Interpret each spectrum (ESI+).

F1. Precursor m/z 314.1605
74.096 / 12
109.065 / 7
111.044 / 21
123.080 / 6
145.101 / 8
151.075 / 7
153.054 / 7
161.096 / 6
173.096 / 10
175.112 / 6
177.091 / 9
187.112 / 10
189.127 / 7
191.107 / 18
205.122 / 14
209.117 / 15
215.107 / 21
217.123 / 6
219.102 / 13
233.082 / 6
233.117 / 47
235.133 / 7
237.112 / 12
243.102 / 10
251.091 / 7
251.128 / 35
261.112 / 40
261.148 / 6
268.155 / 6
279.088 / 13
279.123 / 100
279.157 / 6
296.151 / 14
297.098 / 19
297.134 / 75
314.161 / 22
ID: The ion is C15H24NO6+. tR 3.8 min.
Assigned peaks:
- 314.161 C15H24NO6+ precursor
- 297.134 C15H21O6+ loss of NH3
- 296.151 C15H22NO5+ loss of H2O
- 279.123 C15H19O5+ loss of H2O + NH3
- 268.155 C14H22NO4+ loss of CH2O2
- 261.112 C15H17O4+ loss of 2 H2O + NH3
- 251.128 C14H19O4+ loss of CH5NO2
- 251.091 C13H15O5+ loss of C2H9NO
- 243.102 C15H15O3+ loss of H9NO3
- 237.112 C13H17O4+ loss of C2H7NO2
- 235.133 C14H19O3+ loss of CH5NO3
- 233.117 C14H17O3+ loss of CH7NO3
- 233.082 C13H13O4+ loss of C2H11NO2
- 219.102 C13H15O3+ loss of C2H9NO3
- 217.123 C14H17O2+ loss of CH7NO4
- 215.107 C14H15O2+ loss of CH9NO4
- 209.117 C12H17O3+
- 205.122 C13H17O2+
- 191.107 C12H15O2+
- 189.127 C13H17O+
- 187.112 C13H15O+
- 177.091 C11H13O2+
- 175.112 C12H15O+
- 173.096 C12H13O+
- 161.096 C11H13O+
- 153.054 C8H9O3+
- 151.075 C9H11O2+
- 145.101 C11H13+
- 123.080 C8H11O+
- 111.044 C6H7O2+
- 109.065 C7H9O+

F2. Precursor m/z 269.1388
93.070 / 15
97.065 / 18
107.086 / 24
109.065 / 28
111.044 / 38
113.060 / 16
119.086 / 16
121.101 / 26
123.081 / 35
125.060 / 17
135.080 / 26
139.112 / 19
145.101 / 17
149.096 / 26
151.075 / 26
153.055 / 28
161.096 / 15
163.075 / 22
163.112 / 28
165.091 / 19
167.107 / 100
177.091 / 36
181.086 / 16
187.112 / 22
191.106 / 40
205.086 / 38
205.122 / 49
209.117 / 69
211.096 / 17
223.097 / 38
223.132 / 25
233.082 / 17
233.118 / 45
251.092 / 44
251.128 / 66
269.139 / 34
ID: The ion is C14H21O5+. This ion alone may not settle the call. tR 3.8 min.
Assigned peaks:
- 269.139 C14H21O5+ precursor
- 251.128 C14H19O4+ loss of H2O
- 233.118 C14H17O3+ loss of 2 H2O
- 223.132 C13H19O3+ loss of CH2O2
- 223.097 C12H15O4+ loss of C2H6O
- 211.096 C11H15O4+ loss of C3H6O
- 209.117 C12H17O3+ loss of C2H4O2
- 205.122 C13H17O2+ loss of CH2O2 + H2O
- 205.086 C12H13O3+ loss of C2H8O2
- 191.106 C12H15O2+ loss of C2H6O3
- 187.112 C13H15O+ loss of CH6O4
- 181.086 C10H13O3+ loss of C4H8O2
- 177.091 C11H13O2+ loss of C3H8O3
- 167.107 C10H15O2+
- 165.091 C10H13O2+
- 163.112 C11H15O+
- 163.075 C10H11O2+
- 161.096 C11H13O+
- 153.055 C8H9O3+
- 151.075 C9H11O2+
- 149.096 C10H13O+
- 145.101 C11H13+
- 139.112 C9H15O+
- 135.080 C9H11O+
- 125.060 C7H9O2+
- 123.081 C8H11O+
- 121.101 C9H13+
- 119.086 C9H11+
- 113.060 C6H9O2+
- 111.044 C6H7O2+
- 109.065 C7H9O+
- 107.086 C8H11+
- 97.065 C6H9O+
- 93.070 C7H9+

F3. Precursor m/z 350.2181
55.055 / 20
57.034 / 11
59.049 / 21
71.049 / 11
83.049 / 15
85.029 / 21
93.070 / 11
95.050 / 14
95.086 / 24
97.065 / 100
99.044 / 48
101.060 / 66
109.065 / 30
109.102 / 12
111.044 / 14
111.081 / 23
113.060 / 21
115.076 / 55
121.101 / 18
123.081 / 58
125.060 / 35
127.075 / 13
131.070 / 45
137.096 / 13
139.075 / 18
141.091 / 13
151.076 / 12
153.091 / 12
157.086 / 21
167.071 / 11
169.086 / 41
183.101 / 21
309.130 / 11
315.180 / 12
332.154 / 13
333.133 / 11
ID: Likely formula C16H28O7 ([M+NH4]+, ion C16H32NO7+). tR 3.8 min.
Assigned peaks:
- 315.180 C16H27O6+ loss of H2O + NH3
- 183.101 C10H15O3+
- 169.086 C9H13O3+
- 167.071 C9H11O3+
- 157.086 C8H13O3+
- 153.091 C9H13O2+
- 151.076 C9H11O2+
- 141.091 C8H13O2+
- 139.075 C8H11O2+
- 137.096 C9H13O+
- 131.070 C6H11O3+
- 127.075 C7H11O2+
- 125.060 C7H9O2+
- 123.081 C8H11O+
- 121.101 C9H13+
- 115.076 C6H11O2+
- 113.060 C6H9O2+
- 111.081 C7H11O+
- 111.044 C6H7O2+
- 109.102 C8H13+
- 109.065 C7H9O+
- 101.060 C5H9O2+
- 99.044 C5H7O2+
- 97.065 C6H9O+
- 95.086 C7H11+
- 95.050 C6H7O+
- 93.070 C7H9+
- 85.029 C4H5O2+
- 83.049 C5H7O+
- 71.049 C4H7O+
- 59.049 C3H7O+
- 57.034 C3H5O+
- 55.055 C4H7+

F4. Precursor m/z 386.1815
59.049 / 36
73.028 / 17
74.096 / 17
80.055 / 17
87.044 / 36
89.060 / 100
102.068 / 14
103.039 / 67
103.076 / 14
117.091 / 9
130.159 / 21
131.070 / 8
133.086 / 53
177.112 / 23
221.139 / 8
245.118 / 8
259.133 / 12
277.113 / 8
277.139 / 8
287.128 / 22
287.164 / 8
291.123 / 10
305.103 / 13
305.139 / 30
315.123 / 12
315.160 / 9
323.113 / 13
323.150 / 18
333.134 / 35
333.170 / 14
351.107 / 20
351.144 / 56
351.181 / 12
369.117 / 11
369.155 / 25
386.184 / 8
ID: The ion is C18H28NO8+. tR 3.8 min.
Assigned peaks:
- 386.184 C18H28NO8+ precursor
- 369.155 C18H25O8+ loss of NH3
- 351.144 C18H23O7+ loss of H2O + NH3
- 333.134 C18H21O6+ loss of 2 H2O + NH3
- 323.150 C17H23O6+ loss of CH5NO2
- 323.113 C16H19O7+ loss of C2H9NO
- 315.123 C18H19O5+ loss of H9NO3
- 305.139 C17H21O5+ loss of CH7NO3
- 305.103 C16H17O6+ loss of C2H11NO2
- 291.123 C16H19O5+ loss of C2H9NO3
- 287.128 C17H19O4+ loss of CH9NO4
- 259.133 C16H19O3+
- 245.118 C15H17O3+
- 221.139 C10H21O5+
- 177.112 C8H17O4+
- 133.086 C6H13O3+
- 131.070 C6H11O3+
- 117.091 C6H13O2+
- 103.076 C5H11O2+
- 103.039 C4H7O3+
- 89.060 C4H9O2+
- 87.044 C4H7O2+
- 73.028 C3H5O2+
- 59.049 C3H7O+

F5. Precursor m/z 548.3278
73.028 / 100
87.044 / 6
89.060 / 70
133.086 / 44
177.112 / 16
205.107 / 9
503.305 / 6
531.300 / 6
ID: Likely formula C23H46O13 ([M+NH4]+, ion C23H50NO13+). Class: Carboxylic acids and derivatives. tR 3.8 min.
Assigned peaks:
- 531.300 C23H47O13+ loss of NH3
- 503.305 C22H47O12+ loss of CH3NO
- 205.107 C9H17O5+
- 177.112 C8H17O4+
- 133.086 C6H13O3+
- 89.060 C4H9O2+
- 87.044 C4H7O2+
- 73.028 C3H5O2+
Ranked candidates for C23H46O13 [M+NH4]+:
- O=COCCOCCOCCOCCOCCOCCOCCOCCOCCOCCOCCO (in silico): 20%
- not listed: 80%

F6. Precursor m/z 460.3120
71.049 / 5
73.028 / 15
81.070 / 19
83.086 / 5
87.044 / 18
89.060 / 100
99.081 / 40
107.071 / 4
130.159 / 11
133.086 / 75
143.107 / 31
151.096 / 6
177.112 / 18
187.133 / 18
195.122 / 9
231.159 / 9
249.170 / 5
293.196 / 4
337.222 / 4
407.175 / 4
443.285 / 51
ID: Likely formula C20H42O10 ([M+NH4]+, ion C20H46NO10+). Class: Organooxygen compounds. tR 3.8 min.
Assigned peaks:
- 443.285 C20H43O10+ loss of NH3
- 249.170 C12H25O5+
- 231.159 C12H23O4+
- 195.122 C8H19O5+
- 187.133 C10H19O3+
- 177.112 C8H17O4+
- 151.096 C6H15O4+
- 143.107 C8H15O2+
- 133.086 C6H13O3+
- 107.071 C4H11O3+
- 99.081 C6H11O+
- 89.060 C4H9O2+
- 87.044 C4H7O2+
- 83.086 C6H11+
- 81.070 C6H9+
- 73.028 C3H5O2+
- 71.049 C4H7O+

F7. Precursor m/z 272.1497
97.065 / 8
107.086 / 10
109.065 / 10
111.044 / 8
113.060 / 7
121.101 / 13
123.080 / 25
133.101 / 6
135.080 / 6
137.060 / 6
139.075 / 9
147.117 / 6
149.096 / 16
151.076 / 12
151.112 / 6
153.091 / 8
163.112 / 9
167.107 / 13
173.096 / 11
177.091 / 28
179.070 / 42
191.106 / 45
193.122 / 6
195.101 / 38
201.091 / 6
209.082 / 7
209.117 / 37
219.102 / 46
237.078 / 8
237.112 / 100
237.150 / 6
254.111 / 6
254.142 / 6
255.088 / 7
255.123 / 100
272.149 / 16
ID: Likely formula C13H18O5 ([M+NH4]+, ion C13H22NO5+). tR 3.9 min.
Assigned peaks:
- 272.149 C13H22NO5+ precursor
- 255.123 C13H19O5+ loss of NH3
- 237.112 C13H17O4+ loss of H2O + NH3
- 219.102 C13H15O3+ loss of 2 H2O + NH3
- 209.117 C12H17O3+ loss of CH5NO2
- 209.082 C11H13O4+ loss of C2H9NO
- 201.091 C13H13O2+ loss of H9NO3
- 195.101 C11H15O3+ loss of C2H7NO2
- 193.122 C12H17O2+ loss of CH5NO3
- 191.106 C12H15O2+ loss of CH7NO3
- 179.070 C10H11O3+ loss of C3H11NO2
- 177.091 C11H13O2+ loss of C2H9NO3
- 173.096 C12H13O+ loss of CH9NO4
- 167.107 C10H15O2+
- 163.112 C11H15O+
- 153.091 C9H13O2+
- 151.112 C10H15O+
- 151.076 C9H11O2+
- 149.096 C10H13O+
- 147.117 C11H15+
- 139.075 C8H11O2+
- 137.060 C8H9O2+
- 135.080 C9H11O+
- 133.101 C10H13+
- 123.080 C8H11O+
- 121.101 C9H13+
- 113.060 C6H9O2+
- 111.044 C6H7O2+
- 109.065 C7H9O+
- 107.086 C8H11+
- 97.065 C6H9O+

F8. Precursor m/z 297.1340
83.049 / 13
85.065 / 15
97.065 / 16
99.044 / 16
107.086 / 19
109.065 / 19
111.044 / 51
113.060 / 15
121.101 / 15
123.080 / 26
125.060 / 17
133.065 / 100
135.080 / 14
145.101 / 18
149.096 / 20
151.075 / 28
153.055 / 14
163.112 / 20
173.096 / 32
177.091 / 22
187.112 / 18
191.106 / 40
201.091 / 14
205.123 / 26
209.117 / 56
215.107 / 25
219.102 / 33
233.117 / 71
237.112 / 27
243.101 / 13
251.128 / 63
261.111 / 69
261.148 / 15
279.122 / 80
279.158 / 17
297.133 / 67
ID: The ion is C15H21O6+. tR 3.9 min.
Assigned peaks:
- 297.133 C15H21O6+ precursor
- 279.122 C15H19O5+ loss of H2O
- 261.111 C15H17O4+ loss of 2 H2O
- 251.128 C14H19O4+ loss of CH2O2
- 243.101 C15H15O3+ loss of 3 H2O
- 237.112 C13H17O4+ loss of C2H4O2
- 233.117 C14H17O3+ loss of CH2O2 + H2O
- 219.102 C13H15O3+ loss of C2H6O3
- 215.107 C14H15O2+ loss of CH6O4
- 209.117 C12H17O3+ loss of C3H4O3
- 205.123 C13H17O2+ loss of C2H4O4
- 201.091 C13H13O2+ loss of C2H8O4
- 191.106 C12H15O2+
- 187.112 C13H15O+
- 177.091 C11H13O2+
- 173.096 C12H13O+
- 163.112 C11H15O+
- 153.055 C8H9O3+
- 151.075 C9H11O2+
- 149.096 C10H13O+
- 145.101 C11H13+
- 135.080 C9H11O+
- 133.065 C9H9O+
- 125.060 C7H9O2+
- 123.080 C8H11O+
- 121.101 C9H13+
- 113.060 C6H9O2+
- 111.044 C6H7O2+
- 109.065 C7H9O+
- 107.086 C8H11+
- 99.044 C5H7O2+
- 97.065 C6H9O+
- 85.065 C5H9O+
- 83.049 C5H7O+

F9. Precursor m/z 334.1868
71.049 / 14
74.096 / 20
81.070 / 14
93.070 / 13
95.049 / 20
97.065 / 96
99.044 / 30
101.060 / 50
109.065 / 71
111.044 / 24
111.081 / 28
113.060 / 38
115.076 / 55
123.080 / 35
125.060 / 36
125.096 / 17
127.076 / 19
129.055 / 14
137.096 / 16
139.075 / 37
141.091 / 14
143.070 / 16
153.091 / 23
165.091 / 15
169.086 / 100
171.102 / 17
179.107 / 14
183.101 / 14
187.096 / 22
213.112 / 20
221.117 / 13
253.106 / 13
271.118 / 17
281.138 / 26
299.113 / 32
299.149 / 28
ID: The ion is C15H28NO7+. tR 3.9 min.
Assigned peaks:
- 299.149 C15H23O6+ loss of H2O + NH3
- 281.138 C15H21O5+ loss of 2 H2O + NH3
- 271.118 C13H19O6+ loss of C2H9NO
- 253.106 C13H17O5+ loss of C2H11NO2
- 221.117 C13H17O3+
- 213.112 C11H17O4+
- 187.096 C9H15O4+
- 183.101 C10H15O3+
- 179.107 C11H15O2+
- 171.102 C9H15O3+
- 169.086 C9H13O3+
- 165.091 C10H13O2+
- 153.091 C9H13O2+
- 143.070 C7H11O3+
- 141.091 C8H13O2+
- 139.075 C8H11O2+
- 137.096 C9H13O+
- 129.055 C6H9O3+
- 127.076 C7H11O2+
- 125.096 C8H13O+
- 125.060 C7H9O2+
- 123.080 C8H11O+
- 115.076 C6H11O2+
- 113.060 C6H9O2+
- 111.081 C7H11O+
- 111.044 C6H7O2+
- 109.065 C7H9O+
- 101.060 C5H9O2+
- 99.044 C5H7O2+
- 97.065 C6H9O+
- 95.049 C6H7O+
- 93.070 C7H9+
- 81.070 C6H9+
- 71.049 C4H7O+

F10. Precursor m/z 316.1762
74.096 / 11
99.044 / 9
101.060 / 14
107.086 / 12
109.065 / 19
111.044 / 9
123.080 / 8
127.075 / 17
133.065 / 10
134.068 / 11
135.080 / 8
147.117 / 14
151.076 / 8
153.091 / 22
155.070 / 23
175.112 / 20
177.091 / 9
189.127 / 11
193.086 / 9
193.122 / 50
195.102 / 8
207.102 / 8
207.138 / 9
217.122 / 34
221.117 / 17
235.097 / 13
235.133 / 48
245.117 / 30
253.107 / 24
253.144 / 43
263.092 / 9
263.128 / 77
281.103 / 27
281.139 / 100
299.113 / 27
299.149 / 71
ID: The ion is C15H26NO6+. tR 3.9 min.
Assigned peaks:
- 299.149 C15H23O6+ loss of NH3
- 281.139 C15H21O5+ loss of H2O + NH3
- 263.128 C15H19O4+ loss of 2 H2O + NH3
- 253.144 C14H21O4+ loss of CH5NO2
- 253.107 C13H17O5+ loss of C2H9NO
- 245.117 C15H17O3+ loss of H9NO3
- 235.133 C14H19O3+ loss of CH7NO3
- 235.097 C13H15O4+ loss of C2H11NO2
- 221.117 C13H17O3+ loss of C2H9NO3
- 217.122 C14H17O2+ loss of CH9NO4
- 207.138 C13H19O2+
- 207.102 C12H15O3+
- 195.102 C11H15O3+
- 193.122 C12H17O2+
- 189.127 C13H17O+
- 175.112 C12H15O+
- 155.070 C8H11O3+
- 153.091 C9H13O2+
- 151.076 C9H11O2+
- 147.117 C11H15+
- 135.080 C9H11O+
- 133.065 C9H9O+
- 127.075 C7H11O2+
- 123.080 C8H11O+
- 111.044 C6H7O2+
- 109.065 C7H9O+
- 107.086 C8H11+
- 101.060 C5H9O2+
- 99.044 C5H7O2+

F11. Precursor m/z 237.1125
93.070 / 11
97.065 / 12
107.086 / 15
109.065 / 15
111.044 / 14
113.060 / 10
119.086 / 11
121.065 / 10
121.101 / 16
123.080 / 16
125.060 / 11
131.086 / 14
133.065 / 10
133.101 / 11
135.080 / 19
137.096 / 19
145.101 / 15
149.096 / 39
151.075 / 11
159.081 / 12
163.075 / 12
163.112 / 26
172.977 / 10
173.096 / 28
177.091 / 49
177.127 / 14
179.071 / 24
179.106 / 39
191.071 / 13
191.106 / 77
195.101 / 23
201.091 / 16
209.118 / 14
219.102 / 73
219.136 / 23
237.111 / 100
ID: The ion is C13H17O4+. tR 3.9 min.
Assigned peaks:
- 237.111 C13H17O4+ precursor
- 219.102 C13H15O3+ loss of H2O
- 209.118 C12H17O3+ loss of CO
- 201.091 C13H13O2+ loss of 2 H2O
- 195.101 C11H15O3+ loss of C2H2O
- 191.106 C12H15O2+ loss of CH2O2
- 191.071 C11H11O3+ loss of C2H6O
- 179.106 C11H15O2+ loss of C2H2O2
- 179.071 C10H11O3+ loss of C3H6O
- 177.091 C11H13O2+ loss of C2H4O2
- 173.096 C12H13O+ loss of CH2O2 + H2O
- 163.112 C11H15O+ loss of C2H2O3
- 163.075 C10H11O2+ loss of C3H6O2
- 159.081 C11H11O+ loss of C2H6O3
- 151.075 C9H11O2+ loss of C4H6O2
- 149.096 C10H13O+ loss of C3H4O3
- 145.101 C11H13+ loss of C2H4O4
- 137.096 C9H13O+
- 135.080 C9H11O+
- 133.101 C10H13+
- 133.065 C9H9O+
- 131.086 C10H11+
- 125.060 C7H9O2+
- 123.080 C8H11O+
- 121.101 C9H13+
- 121.065 C8H9O+
- 119.086 C9H11+
- 113.060 C6H9O2+
- 111.044 C6H7O2+
- 109.065 C7H9O+
- 107.086 C8H11+
- 97.065 C6H9O+
- 93.070 C7H9+

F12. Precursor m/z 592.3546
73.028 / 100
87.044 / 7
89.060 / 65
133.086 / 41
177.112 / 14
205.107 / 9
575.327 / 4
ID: Likely formula C25H50O14 ([M+NH4]+, ion C25H54NO14+). Class: Carboxylic acids and derivatives. tR 3.9 min.
Assigned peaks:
- 575.327 C25H51O14+ loss of NH3
- 205.107 C9H17O5+
- 177.112 C8H17O4+
- 133.086 C6H13O3+
- 89.060 C4H9O2+
- 87.044 C4H7O2+
- 73.028 C3H5O2+
Ranked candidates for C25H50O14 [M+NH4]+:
- O=COCCOCCOCCOCCOCCOCCOCCOCCOCCOCCOCCOCCO (in silico): 19%
- COC(=O)COCCOCCOCCOCCOCCOCCOCCOCCOCCOCCOCCO: 5%
- O=C(O)CCOCCOCCOCCOCCOCCOCCOCCOCCOCCOCCOCCO: 4%
- not listed: 72%

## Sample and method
Organism listed for the study: Cyanobacteria
Instrument: Q Exactive
Study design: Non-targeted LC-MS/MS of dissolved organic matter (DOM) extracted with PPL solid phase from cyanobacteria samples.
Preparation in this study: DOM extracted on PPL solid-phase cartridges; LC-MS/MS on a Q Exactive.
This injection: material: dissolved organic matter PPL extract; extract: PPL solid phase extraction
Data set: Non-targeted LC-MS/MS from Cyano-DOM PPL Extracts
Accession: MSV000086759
